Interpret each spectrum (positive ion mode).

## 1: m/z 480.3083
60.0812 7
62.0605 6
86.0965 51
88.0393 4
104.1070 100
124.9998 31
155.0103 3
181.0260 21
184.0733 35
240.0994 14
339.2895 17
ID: The ion is C23H47NO7P+. Likely class: Glycerophospholipids. Elutes at 6.4 min.
Assigned peaks: m/z 60.0812 C3H10N+ | m/z 62.0605 C2H8NO+ | m/z 86.0965 C5H12N+ | m/z 88.0393 C3H6NO2+ | m/z 104.1070 C5H14NO+ | m/z 124.9998 C2H6O4P+ | m/z 181.0260 C5H10O5P+ | m/z 184.0733 C5H15NO4P+ | m/z 240.0994 C8H19NO5P+ | m/z 339.2895 C21H39O3+

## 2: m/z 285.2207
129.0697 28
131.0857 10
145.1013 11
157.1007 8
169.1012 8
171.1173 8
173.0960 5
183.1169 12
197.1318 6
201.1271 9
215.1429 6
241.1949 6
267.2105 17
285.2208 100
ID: The ion is C20H29O+. Elutes at 6.4 min.
Assigned peaks: m/z 129.0697 C10H9+ | m/z 131.0857 C10H11+ | m/z 145.1013 C11H13+ | m/z 157.1007 C12H13+ | m/z 169.1012 C13H13+ | m/z 171.1173 C13H15+ | m/z 173.0960 C12H13O+ | m/z 183.1169 C14H15+ | m/z 197.1318 C15H17+ (loss of C5H12O) | m/z 201.1271 C14H17O+ (loss of C6H12) | m/z 215.1429 C15H19O+ (loss of C5H10) | m/z 241.1949 C18H25+ (loss of C2H4O) | m/z 267.2105 C20H27+ (loss of H2O) | m/z 285.2208 C20H29O+ precursor

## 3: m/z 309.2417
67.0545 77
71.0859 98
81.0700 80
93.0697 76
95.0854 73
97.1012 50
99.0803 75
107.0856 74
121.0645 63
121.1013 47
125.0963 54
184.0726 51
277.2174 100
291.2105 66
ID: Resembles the [M+H]+ spectrum of FA 18:3;O (m/z 295.2268); the precursor differs by +CH2. So [M+H]+ of C19H32O3. The formula is firmer than the structure. Elutes at 6.3 min.
Assigned peaks: m/z 67.0545 C5H7+ | m/z 71.0859 C5H11+ | m/z 81.0700 C6H9+ | m/z 93.0697 C7H9+ | m/z 95.0854 C7H11+ | m/z 97.1012 C7H13+ | m/z 99.0803 C6H11O+ | m/z 107.0856 C8H11+ | m/z 121.0645 C8H9O+ | m/z 121.1013 C9H13+ | m/z 125.0963 C8H13O+ | m/z 277.2174 C18H29O2+ (loss of CH4O)

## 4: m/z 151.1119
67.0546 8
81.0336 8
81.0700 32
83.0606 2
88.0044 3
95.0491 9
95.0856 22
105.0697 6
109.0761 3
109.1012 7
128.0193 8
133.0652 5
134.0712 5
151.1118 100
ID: The ion is C10H15O+. Elutes at 6.5 min.
Assigned peaks: m/z 67.0546 C5H7+ (loss of C5H8O) | m/z 81.0336 C5H5O+ (loss of C5H10) | m/z 81.0700 C6H9+ (loss of C4H6O) | m/z 95.0491 C6H7O+ (loss of C4H8) | m/z 95.0856 C7H11+ (loss of C3H4O) | m/z 105.0697 C8H9+ (loss of C2H6O) | m/z 109.1012 C8H13+ (loss of C2H2O) | m/z 151.1118 C10H15O+ precursor

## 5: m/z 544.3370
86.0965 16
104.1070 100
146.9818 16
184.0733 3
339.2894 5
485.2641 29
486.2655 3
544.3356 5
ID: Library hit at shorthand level: LPC 18:1 | C26H52NO7P | [M+Na]+. Class: lysophosphatidylcholine. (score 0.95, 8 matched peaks). Elutes at 6.5 min.
Assigned peaks: m/z 86.0965 C5H12N+ | m/z 104.1070 C5H14NO+ | m/z 146.9818 C2H5NaO4P+ | m/z 339.2894 C21H39O3+ | m/z 485.2641 C23H43NaO7P+ (loss of C3H9N) | m/z 544.3356 C26H52NNaO7P+ precursor

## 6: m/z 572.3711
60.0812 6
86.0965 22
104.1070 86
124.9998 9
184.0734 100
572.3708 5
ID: lysophosphatidylcholine; LPC 22:4; C30H54NO7P; [M+H]+. Elutes at 6.5 min.
Assigned peaks: m/z 60.0812 C3H10N+ | m/z 86.0965 C5H12N+ | m/z 104.1070 C5H14NO+ | m/z 124.9998 C2H6O4P+ | m/z 184.0734 C5H15NO4P+ | m/z 572.3708 C30H55NO7P+ precursor

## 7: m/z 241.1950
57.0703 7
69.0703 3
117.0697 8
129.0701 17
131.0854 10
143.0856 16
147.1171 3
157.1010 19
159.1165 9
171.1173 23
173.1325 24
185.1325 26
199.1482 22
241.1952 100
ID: The ion is C18H25+. Elutes at 6.6 min.
Assigned peaks: m/z 57.0703 C4H9+ | m/z 69.0703 C5H9+ | m/z 117.0697 C9H9+ | m/z 129.0701 C10H9+ | m/z 131.0854 C10H11+ | m/z 143.0856 C11H11+ (loss of C7H14) | m/z 147.1171 C11H15+ (loss of C7H10) | m/z 157.1010 C12H13+ (loss of C6H12) | m/z 159.1165 C12H15+ (loss of C6H10) | m/z 171.1173 C13H15+ (loss of C5H10) | m/z 173.1325 C13H17+ (loss of C5H8) | m/z 185.1325 C14H17+ (loss of C4H8) | m/z 199.1482 C15H19+ (loss of C3H6) | m/z 241.1952 C18H25+ precursor

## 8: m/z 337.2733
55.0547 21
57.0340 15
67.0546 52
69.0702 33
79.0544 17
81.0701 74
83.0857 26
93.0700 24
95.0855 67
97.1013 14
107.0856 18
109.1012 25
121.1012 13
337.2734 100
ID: The ion is C21H37O3+. Elutes at 6.4 min.
Assigned peaks: m/z 55.0547 C4H7+ | m/z 57.0340 C3H5O+ | m/z 67.0546 C5H7+ | m/z 69.0702 C5H9+ | m/z 79.0544 C6H7+ | m/z 81.0701 C6H9+ | m/z 83.0857 C6H11+ | m/z 93.0700 C7H9+ | m/z 95.0855 C7H11+ | m/z 97.1013 C7H13+ | m/z 107.0856 C8H11+ | m/z 109.1012 C8H13+ | m/z 121.1012 C9H13+ | m/z 337.2734 C21H37O3+ precursor

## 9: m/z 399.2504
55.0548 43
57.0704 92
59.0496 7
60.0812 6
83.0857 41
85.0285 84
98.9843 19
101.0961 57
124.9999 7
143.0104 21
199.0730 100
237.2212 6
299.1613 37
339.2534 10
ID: [M+H]+ of C18H39O7P: Tri(butoxyethyl)phosphate, CCCCOCCOP(=O)(OCCOCCCC)OCCOCCCC. Likely class: Organic phosphoric acids and derivatives. Elutes at 6.5 min.
Assigned peaks: m/z 55.0548 C4H7+ | m/z 57.0704 C4H9+ (piece *CCCC) | m/z 59.0496 C3H7O+ | m/z 83.0857 C6H11+ | m/z 85.0285 C4H5O2+ | m/z 98.9843 H4O4P+ | m/z 101.0961 C6H13O+ (piece *CCOCCCC) | m/z 124.9999 C2H6O4P+ | m/z 143.0104 C2H8O5P+ | m/z 199.0730 C6H16O5P+ | m/z 237.2212 C16H29O+ | m/z 299.1613 C12H28O6P+ (piece *OP(=O)(OCCOCCCC)OCCOCCCC)
Chance of each structure for C18H39O7P [M+H]+: 94% Tri(butoxyethyl)phosphate, CCCCOCCOP(=O)(OCCOCCCC)OCCOCCCC | 6% other

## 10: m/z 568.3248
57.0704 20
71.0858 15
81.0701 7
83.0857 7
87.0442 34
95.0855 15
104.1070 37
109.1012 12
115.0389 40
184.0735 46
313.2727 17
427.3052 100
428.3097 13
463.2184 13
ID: The ion is C26H51NO10P+. Likely class: Glycerophospholipids. Elutes at 6.4 min.
Assigned peaks: m/z 57.0704 C4H9+ | m/z 71.0858 C5H11+ | m/z 81.0701 C6H9+ | m/z 83.0857 C6H11+ | m/z 87.0442 C4H7O2+ | m/z 95.0855 C7H11+ | m/z 104.1070 C5H14NO+ | m/z 109.1012 C8H13+ | m/z 115.0389 C5H7O3+ | m/z 184.0735 C5H15NO4P+ | m/z 313.2727 C19H37O3+ | m/z 427.3052 C24H43O6+

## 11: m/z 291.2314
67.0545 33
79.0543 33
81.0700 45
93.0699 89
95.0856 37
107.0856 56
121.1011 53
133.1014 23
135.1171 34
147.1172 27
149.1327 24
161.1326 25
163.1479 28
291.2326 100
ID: The ion is C19H31O2+. Likely class: Fatty Acyls. Elutes at 6.4 min.
Assigned peaks: m/z 67.0545 C5H7+ | m/z 79.0543 C6H7+ | m/z 81.0700 C6H9+ | m/z 93.0699 C7H9+ | m/z 95.0856 C7H11+ | m/z 107.0856 C8H11+ | m/z 121.1011 C9H13+ | m/z 133.1014 C10H13+ | m/z 135.1171 C10H15+ | m/z 147.1172 C11H15+ | m/z 149.1327 C11H17+ | m/z 161.1326 C12H17+ | m/z 163.1479 C12H19+ | m/z 291.2326 C19H31O2+ precursor

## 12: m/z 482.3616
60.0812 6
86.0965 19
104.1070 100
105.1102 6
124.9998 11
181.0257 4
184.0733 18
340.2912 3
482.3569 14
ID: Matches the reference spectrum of LPC O-16:0: C24H52NO6P, ion [M+H]+. Class: ether lysophosphatidylcholine. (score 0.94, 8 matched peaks). Elutes at 6.4 min.
Assigned peaks: m/z 60.0812 C3H10N+ | m/z 86.0965 C5H12N+ | m/z 104.1070 C5H14NO+ | m/z 124.9998 C2H6O4P+ | m/z 184.0733 C5H15NO4P+ | m/z 482.3569 C24H53NO6P+ precursor

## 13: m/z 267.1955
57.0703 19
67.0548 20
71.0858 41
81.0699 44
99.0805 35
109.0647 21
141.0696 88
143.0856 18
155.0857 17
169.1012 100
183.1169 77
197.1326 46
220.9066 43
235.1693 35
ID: The ion is C16H27O3+. Elutes at 6.5 min.
Assigned peaks: m/z 57.0703 C4H9+ | m/z 67.0548 C5H7+ | m/z 71.0858 C5H11+ | m/z 81.0699 C6H9+ | m/z 99.0805 C6H11O+ | m/z 109.0647 C7H9O+ | m/z 141.0696 C11H9+ | m/z 143.0856 C11H11+ | m/z 169.1012 C13H13+ (loss of C3H14O3) | m/z 183.1169 C14H15+ (loss of C2H12O3) | m/z 197.1326 C15H17+ (loss of CH10O3) | m/z 235.1693 C15H23O2+ (loss of CH4O)

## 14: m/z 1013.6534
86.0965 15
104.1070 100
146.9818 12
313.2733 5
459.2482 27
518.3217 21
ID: The ion is C48H100N2NaO14P2+. Likely class: Glycerophospholipids. Elutes at 6.2 min.
Assigned peaks: m/z 86.0965 C5H12N+ | m/z 104.1070 C5H14NO+ | m/z 146.9818 C2H5NaO4P+ | m/z 518.3217 C24H50NNaO7P+

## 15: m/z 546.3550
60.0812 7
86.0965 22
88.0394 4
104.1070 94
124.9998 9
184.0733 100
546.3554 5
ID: Level 3: LPC 20:3 | C28H52NO7P | [M+H]+. Elutes at 6.2 min.
Assigned peaks: m/z 60.0812 C3H10N+ | m/z 86.0965 C5H12N+ | m/z 104.1070 C5H14NO+ | m/z 124.9998 C2H6O4P+ | m/z 184.0733 C5H15NO4P+ | m/z 546.3554 C28H53NO7P+ precursor

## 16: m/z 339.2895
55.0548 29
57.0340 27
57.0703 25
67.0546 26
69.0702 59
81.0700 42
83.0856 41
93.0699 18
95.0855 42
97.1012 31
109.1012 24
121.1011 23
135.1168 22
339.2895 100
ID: Ion C21H39O3+, likely [M+H-H2O]+ of C21H40O4; structure open. Likely class: Glycerolipids. Elutes at 6.3 min.
Assigned peaks: m/z 55.0548 C4H7+ | m/z 57.0340 C3H5O+ | m/z 57.0703 C4H9+ | m/z 67.0546 C5H7+ | m/z 69.0702 C5H9+ | m/z 81.0700 C6H9+ | m/z 83.0856 C6H11+ | m/z 93.0699 C7H9+ | m/z 95.0855 C7H11+ | m/z 97.1012 C7H13+ | m/z 109.1012 C8H13+ | m/z 121.1011 C9H13+ | m/z 135.1168 C10H15+ | m/z 339.2895 C21H39O3+ precursor

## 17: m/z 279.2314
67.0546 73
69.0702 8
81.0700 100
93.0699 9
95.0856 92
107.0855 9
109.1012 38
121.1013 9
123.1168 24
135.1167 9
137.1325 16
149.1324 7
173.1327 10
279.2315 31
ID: The ion is C18H31O2+. Likely class: Fatty Acyls. Elutes at 6.3 min.
Assigned peaks: m/z 67.0546 C5H7+ | m/z 69.0702 C5H9+ | m/z 81.0700 C6H9+ | m/z 93.0699 C7H9+ | m/z 95.0856 C7H11+ | m/z 107.0855 C8H11+ | m/z 109.1012 C8H13+ | m/z 121.1013 C9H13+ | m/z 123.1168 C9H15+ | m/z 135.1167 C10H15+ | m/z 137.1325 C10H17+ | m/z 149.1324 C11H17+ | m/z 279.2315 C18H31O2+ precursor

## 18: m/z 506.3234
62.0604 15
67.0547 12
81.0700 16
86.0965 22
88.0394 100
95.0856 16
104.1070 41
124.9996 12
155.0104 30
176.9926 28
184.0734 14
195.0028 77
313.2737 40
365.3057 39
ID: The ion is C25H49NO7P+. Likely class: Glycerophospholipids. Elutes at 6.5 min.
Assigned peaks: m/z 62.0604 C2H8NO+ | m/z 67.0547 C5H7+ | m/z 81.0700 C6H9+ | m/z 86.0965 C5H12N+ | m/z 88.0394 C3H6NO2+ | m/z 95.0856 C7H11+ | m/z 104.1070 C5H14NO+ | m/z 124.9996 C2H6O4P+ | m/z 155.0104 C3H8O5P+ | m/z 184.0734 C5H15NO4P+ | m/z 313.2737 C19H37O3+ | m/z 365.3057 C23H41O3+

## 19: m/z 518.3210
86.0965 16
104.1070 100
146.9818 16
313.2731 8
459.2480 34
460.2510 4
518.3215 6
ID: [M+Na]+ of LPC 16:0, C24H50NO7P; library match, given at the level the spectrum supports. Compound class: lysophosphatidylcholine. May be an in-source fragment of scan 14. Elutes at 6.2 min.
Assigned peaks: m/z 86.0965 C5H12N+ | m/z 104.1070 C5H14NO+ | m/z 146.9818 C2H5NaO4P+ | m/z 313.2731 C19H37O3+ | m/z 459.2480 C21H41NaO7P+ (loss of C3H9N) | m/z 518.3215 C24H50NNaO7P+ precursor

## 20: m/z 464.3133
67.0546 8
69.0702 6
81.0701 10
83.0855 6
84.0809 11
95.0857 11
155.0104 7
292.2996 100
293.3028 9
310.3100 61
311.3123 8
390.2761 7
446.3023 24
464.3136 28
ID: Ion C23H47NO6P+, likely [M+H]+ of C23H46NO6P; structure open. Likely class: Glycerophospholipids. Elutes at 6.5 min.
Assigned peaks: m/z 67.0546 C5H7+ | m/z 69.0702 C5H9+ | m/z 81.0701 C6H9+ | m/z 83.0855 C6H11+ | m/z 84.0809 C5H10N+ | m/z 95.0857 C7H11+ | m/z 155.0104 C3H8O5P+ | m/z 292.2996 C20H38N+ | m/z 310.3100 C20H40NO+ | m/z 390.2761 C20H41NO4P+ (loss of C3H6O2) | m/z 446.3023 C23H45NO5P+ (loss of H2O) | m/z 464.3136 C23H47NO6P+ precursor
Chance of each structure for C23H46NO6P [M+H]+: 13% CCCCCC=CCC=CCCCCCCCCNCCOP(=O)(O)OCC(O)CO (in silico) | 87% other

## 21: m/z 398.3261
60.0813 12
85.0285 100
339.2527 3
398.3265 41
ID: [M+H]+ of CAR 16:1, C23H43NO4 (rule-based lipid annotation). Elutes at 6.3 min.
Assigned peaks: m/z 60.0813 C3H10N+ | m/z 85.0285 C4H5O2+ | m/z 398.3265 C23H44NO4+ precursor

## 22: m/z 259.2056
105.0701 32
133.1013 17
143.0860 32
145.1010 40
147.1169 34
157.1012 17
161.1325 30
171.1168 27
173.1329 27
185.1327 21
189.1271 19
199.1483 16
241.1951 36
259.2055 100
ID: The ion is C18H27O+. Likely class: Fatty Acyls. Elutes at 6.5 min.
Assigned peaks: m/z 105.0701 C8H9+ | m/z 133.1013 C10H13+ | m/z 143.0860 C11H11+ | m/z 145.1010 C11H13+ | m/z 147.1169 C11H15+ | m/z 157.1012 C12H13+ | m/z 161.1325 C12H17+ (loss of C6H10O) | m/z 171.1168 C13H15+ (loss of C5H12O) | m/z 173.1329 C13H17+ (loss of C5H10O) | m/z 185.1327 C14H17+ (loss of C4H10O) | m/z 189.1271 C13H17O+ (loss of C5H10) | m/z 199.1483 C15H19+ (loss of C3H8O) | m/z 241.1951 C18H25+ (loss of H2O) | m/z 259.2055 C18H27O+ precursor

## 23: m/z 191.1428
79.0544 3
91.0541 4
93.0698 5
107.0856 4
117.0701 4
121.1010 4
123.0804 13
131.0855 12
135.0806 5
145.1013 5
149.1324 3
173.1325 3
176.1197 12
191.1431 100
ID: The ion is C13H19O+. Elutes at 6.6 min.
Assigned peaks: m/z 79.0544 C6H7+ | m/z 91.0541 C7H7+ | m/z 93.0698 C7H9+ (loss of C6H10O) | m/z 107.0856 C8H11+ (loss of C5H8O) | m/z 117.0701 C9H9+ (loss of C4H10O) | m/z 121.1010 C9H13+ (loss of C4H6O) | m/z 123.0804 C8H11O+ (loss of C5H8) | m/z 131.0855 C10H11+ (loss of C3H8O) | m/z 135.0806 C9H11O+ (loss of C4H8) | m/z 145.1013 C11H13+ (loss of C2H6O) | m/z 149.1324 C11H17+ (loss of C2H2O) | m/z 173.1325 C13H17+ (loss of H2O) | m/z 176.1197 C12H16O+• | m/z 191.1431 C13H19O+ precursor

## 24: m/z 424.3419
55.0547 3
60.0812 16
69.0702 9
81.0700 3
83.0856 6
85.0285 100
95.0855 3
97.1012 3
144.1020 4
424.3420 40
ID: The ion is C25H46NO4+. Likely class: Fatty Acyls. Elutes at 6.5 min.
Assigned peaks: m/z 60.0812 C3H10N+ | m/z 69.0702 C5H9+ | m/z 83.0856 C6H11+ | m/z 85.0285 C4H5O2+ | m/z 144.1020 C7H14NO2+ | m/z 424.3420 C25H46NO4+ precursor

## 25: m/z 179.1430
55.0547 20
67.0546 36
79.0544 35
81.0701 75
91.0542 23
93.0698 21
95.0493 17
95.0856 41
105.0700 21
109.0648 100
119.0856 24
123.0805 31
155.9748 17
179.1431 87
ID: The ion is C12H19O+. Elutes at 6.5 min.
Assigned peaks: m/z 55.0547 C4H7+ | m/z 67.0546 C5H7+ | m/z 79.0544 C6H7+ | m/z 81.0701 C6H9+ (loss of C6H10O) | m/z 91.0542 C7H7+ (loss of C5H12O) | m/z 93.0698 C7H9+ (loss of C5H10O) | m/z 95.0493 C6H7O+ (loss of C6H12) | m/z 95.0856 C7H11+ (loss of C5H8O) | m/z 105.0700 C8H9+ (loss of C4H10O) | m/z 109.0648 C7H9O+ (loss of C5H10) | m/z 119.0856 C9H11+ (loss of C3H8O) | m/z 123.0805 C8H11O+ (loss of C4H8) | m/z 179.1431 C12H19O+ precursor

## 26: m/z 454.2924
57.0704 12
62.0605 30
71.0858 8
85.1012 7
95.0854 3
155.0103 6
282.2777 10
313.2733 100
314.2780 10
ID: [M+H]+ of LPE 16:0, C21H44NO7P (rule-based lipid annotation). Elutes at 6.2 min.
Assigned peaks: m/z 57.0704 C4H9+ | m/z 62.0605 C2H8NO+ | m/z 71.0858 C5H11+ | m/z 85.1012 C6H13+ | m/z 155.0103 C3H8O5P+ | m/z 313.2733 C19H37O3+

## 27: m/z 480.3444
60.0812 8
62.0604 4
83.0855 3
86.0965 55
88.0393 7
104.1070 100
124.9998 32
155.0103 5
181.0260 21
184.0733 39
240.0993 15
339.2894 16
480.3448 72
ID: Ion C24H51NO6P+, likely [M+H]+ of C24H50NO6P; structure open. Likely class: Glycerophospholipids. Elutes at 6.4 min.
Assigned peaks: m/z 60.0812 C3H10N+ | m/z 62.0604 C2H8NO+ | m/z 86.0965 C5H12N+ | m/z 88.0393 C3H6NO2+ | m/z 104.1070 C5H14NO+ | m/z 124.9998 C2H6O4P+ | m/z 155.0103 C3H8O5P+ | m/z 181.0260 C5H10O5P+ | m/z 184.0733 C5H15NO4P+ | m/z 240.0993 C8H19NO5P+ | m/z 339.2894 C21H39O3+ | m/z 480.3448 C24H51NO6P+ precursor

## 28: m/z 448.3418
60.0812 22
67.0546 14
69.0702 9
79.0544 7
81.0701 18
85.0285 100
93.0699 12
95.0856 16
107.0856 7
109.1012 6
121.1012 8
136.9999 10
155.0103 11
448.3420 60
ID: C27H45NO4, seen as [M+H]+: CAR 20:4. Compound class: acylcarnitine. Elutes at 6.5 min.
Assigned peaks: m/z 60.0812 C3H10N+ | m/z 67.0546 C5H7+ | m/z 69.0702 C5H9+ | m/z 79.0544 C6H7+ | m/z 81.0701 C6H9+ | m/z 85.0285 C4H5O2+ | m/z 93.0699 C7H9+ | m/z 95.0856 C7H11+ | m/z 107.0856 C8H11+ | m/z 109.1012 C8H13+ | m/z 121.1012 C9H13+ | m/z 448.3420 C27H46NO4+ precursor

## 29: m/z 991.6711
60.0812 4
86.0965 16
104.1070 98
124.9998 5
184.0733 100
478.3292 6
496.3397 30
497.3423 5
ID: The ion is C48H101N2O14P2+. Likely class: Glycerophospholipids. Elutes at 6.2 min.
Assigned peaks: m/z 60.0812 C3H10N+ | m/z 86.0965 C5H12N+ | m/z 104.1070 C5H14NO+ | m/z 124.9998 C2H6O4P+ | m/z 184.0733 C5H15NO4P+ | m/z 478.3292 C24H49NO6P+ | m/z 496.3397 C24H51NO7P+

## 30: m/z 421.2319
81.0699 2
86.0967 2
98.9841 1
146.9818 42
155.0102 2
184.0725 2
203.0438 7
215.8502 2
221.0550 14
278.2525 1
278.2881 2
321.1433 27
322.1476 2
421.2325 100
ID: Ion C18H39NaO7P+, likely [M+Na]+ of C18H39O7P; structure open. Likely class: Organic phosphoric acids and derivatives. Elutes at 6.6 min.
Assigned peaks: m/z 146.9818 C2H5NaO4P+ | m/z 203.0438 C6H13NaO4P+ | m/z 221.0550 C6H15NaO5P+ | m/z 321.1433 C12H27NaO6P+ | m/z 421.2325 C18H39NaO7P+ precursor
Chance of each structure for C18H39O7P [M+Na]+: 17% Tri(butoxyethyl)phosphate, CCCCOCCOP(=O)(OCCOCCCC)OCCOCCCC | 83% other

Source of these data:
Source: Mus musculus
MS platform: Q Exactive
Preparation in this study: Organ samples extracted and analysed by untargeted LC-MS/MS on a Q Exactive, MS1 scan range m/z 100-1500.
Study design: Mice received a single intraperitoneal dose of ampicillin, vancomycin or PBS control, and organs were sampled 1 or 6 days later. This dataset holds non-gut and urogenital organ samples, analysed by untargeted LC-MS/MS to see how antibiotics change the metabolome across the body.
Sample metadata: sex: female; material: lung
Dataset: ABX 3D Mouse Plates 22-28
